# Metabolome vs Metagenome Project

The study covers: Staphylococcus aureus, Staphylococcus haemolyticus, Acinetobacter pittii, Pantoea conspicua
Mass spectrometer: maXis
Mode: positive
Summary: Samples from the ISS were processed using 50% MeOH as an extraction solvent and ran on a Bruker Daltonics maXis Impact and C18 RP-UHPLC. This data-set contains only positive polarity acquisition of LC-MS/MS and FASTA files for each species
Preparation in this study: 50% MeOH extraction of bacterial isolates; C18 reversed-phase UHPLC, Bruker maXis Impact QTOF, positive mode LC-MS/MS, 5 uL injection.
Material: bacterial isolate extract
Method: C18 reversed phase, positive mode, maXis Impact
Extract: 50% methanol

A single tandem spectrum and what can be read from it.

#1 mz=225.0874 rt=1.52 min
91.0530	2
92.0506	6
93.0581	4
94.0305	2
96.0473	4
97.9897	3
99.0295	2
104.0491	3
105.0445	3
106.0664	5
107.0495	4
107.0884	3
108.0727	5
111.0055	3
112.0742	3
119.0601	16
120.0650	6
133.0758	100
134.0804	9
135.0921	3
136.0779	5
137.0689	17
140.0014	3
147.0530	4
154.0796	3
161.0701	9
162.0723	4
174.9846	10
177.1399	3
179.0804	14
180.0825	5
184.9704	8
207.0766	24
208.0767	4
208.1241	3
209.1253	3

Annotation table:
1 (225.0874): C10H13N2O4+; most likely C10H12N2O4 as [M+H]+. No structure assigned.
Peak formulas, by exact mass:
  m/z 107.0495 C7H7O+
  m/z 119.0601 C7H7N2+
  m/z 133.0758 C8H9N2+
  m/z 161.0701 C9H9N2O+
  m/z 179.0804 C9H11N2O2+
  m/z 207.0766 C10H11N2O3+
